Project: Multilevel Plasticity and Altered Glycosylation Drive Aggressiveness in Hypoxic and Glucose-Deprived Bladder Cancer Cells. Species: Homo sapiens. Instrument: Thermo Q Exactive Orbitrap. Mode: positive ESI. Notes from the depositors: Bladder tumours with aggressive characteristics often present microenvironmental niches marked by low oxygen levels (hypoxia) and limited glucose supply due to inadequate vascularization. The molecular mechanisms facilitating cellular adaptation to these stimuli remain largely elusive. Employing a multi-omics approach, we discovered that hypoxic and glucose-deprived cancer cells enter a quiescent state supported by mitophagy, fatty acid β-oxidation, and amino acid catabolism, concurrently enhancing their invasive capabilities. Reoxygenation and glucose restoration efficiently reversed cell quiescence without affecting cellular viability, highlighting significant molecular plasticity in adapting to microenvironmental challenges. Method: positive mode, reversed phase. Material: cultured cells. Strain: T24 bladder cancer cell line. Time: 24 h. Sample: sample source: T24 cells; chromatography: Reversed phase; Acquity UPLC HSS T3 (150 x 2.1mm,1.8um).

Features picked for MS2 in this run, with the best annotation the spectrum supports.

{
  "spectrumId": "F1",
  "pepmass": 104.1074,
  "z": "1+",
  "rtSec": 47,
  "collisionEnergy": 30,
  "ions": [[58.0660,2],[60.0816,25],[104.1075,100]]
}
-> Choline, C[N+](C)(C)CCO; C5H14NO, [M]+. No standard was run. Likely class: Organonitrogen compounds.
Chance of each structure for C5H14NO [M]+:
  Choline, C[N+](C)(C)CCO 93%
  not listed 7%

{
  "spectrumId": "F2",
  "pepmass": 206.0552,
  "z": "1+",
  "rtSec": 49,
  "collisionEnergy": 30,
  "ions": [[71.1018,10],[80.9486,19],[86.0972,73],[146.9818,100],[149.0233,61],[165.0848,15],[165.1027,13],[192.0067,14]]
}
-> Ion formula C5H14NNaO4P+; adduct and structure open. This ion alone may not settle the call.

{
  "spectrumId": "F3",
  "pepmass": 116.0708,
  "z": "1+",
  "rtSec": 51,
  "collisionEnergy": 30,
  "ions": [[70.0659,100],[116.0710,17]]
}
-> Ion formula C5H10NO2+; adduct and structure open. Likely class: Carboxylic acids and derivatives. Possibly formed in the source.

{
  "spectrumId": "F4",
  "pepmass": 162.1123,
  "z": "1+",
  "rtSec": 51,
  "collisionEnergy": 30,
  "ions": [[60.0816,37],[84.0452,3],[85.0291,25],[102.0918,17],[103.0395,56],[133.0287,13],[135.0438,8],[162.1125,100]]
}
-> Ion formula C7H16NO3+; adduct and structure open. Likely class: Organonitrogen compounds.

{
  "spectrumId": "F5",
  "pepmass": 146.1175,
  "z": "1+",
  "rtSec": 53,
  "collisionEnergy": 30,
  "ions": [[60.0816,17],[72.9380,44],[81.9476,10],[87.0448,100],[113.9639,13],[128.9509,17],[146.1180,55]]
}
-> Ion formula C7H16NO2+; adduct and structure open.

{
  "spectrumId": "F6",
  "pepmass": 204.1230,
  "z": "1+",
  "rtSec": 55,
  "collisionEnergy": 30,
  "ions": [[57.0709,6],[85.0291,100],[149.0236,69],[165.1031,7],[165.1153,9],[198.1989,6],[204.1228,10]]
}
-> Ion formula C9H18NO4+; adduct and structure open.

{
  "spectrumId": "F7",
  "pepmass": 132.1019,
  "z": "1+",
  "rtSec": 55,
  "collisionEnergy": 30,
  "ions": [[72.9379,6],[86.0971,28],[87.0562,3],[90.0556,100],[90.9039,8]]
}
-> Peaks explained: 90.0556 C3H8NO2+, 86.0971 C5H12N+. Likely formula C6H13NO2 ([M+H]+, ion C6H14NO2+). Likely class: Carboxylic acids and derivatives.
Chance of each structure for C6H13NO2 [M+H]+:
  2-(propan-2-ylamino)propanoic acid, CC(C)NC(C)C(=O)O 5%
  Leucine, CC(C)CC(N)C(=O)O 5%
  not listed 90%

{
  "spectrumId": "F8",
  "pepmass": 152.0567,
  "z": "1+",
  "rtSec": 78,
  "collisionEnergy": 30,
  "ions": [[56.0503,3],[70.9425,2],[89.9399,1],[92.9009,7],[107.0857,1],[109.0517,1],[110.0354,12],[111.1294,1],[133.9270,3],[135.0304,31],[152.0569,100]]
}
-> Ion formula C5H6N5O+; adduct and structure open.

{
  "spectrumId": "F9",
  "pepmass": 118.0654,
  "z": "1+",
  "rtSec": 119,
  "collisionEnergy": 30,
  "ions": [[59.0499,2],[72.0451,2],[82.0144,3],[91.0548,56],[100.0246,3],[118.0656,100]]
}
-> Ion formula C8H8N+; adduct and structure open. Possibly formed in the source.

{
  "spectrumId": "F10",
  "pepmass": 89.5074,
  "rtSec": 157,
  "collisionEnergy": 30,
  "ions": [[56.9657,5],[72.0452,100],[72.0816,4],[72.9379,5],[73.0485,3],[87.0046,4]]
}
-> Unknown.

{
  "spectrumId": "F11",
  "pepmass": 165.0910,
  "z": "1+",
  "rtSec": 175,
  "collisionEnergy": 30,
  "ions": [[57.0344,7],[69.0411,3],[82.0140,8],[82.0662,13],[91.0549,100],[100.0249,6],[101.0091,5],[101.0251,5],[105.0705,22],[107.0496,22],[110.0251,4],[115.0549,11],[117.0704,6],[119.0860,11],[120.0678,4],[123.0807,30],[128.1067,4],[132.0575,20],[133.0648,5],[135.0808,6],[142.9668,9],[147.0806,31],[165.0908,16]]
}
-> Main product ions: 147.0806 C10H11O+, 91.0549 C7H7+. Likely formula C10H12O2 ([M+H]+, ion C10H13O2+).
Chance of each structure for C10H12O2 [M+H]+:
  p-Methoxy coumaryl alcohol, COc1ccc(C=CCO)cc1 29%
  Eugenol, C=CCc1ccc(O)c(OC)c1 8%
  not listed 63%

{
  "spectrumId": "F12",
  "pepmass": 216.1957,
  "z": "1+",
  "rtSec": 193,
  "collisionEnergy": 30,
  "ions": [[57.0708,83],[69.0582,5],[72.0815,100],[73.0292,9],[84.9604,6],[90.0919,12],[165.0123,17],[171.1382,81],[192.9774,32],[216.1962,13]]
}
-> Likely formula C12H25NO2 ([M+H]+, ion C12H26NO2+).
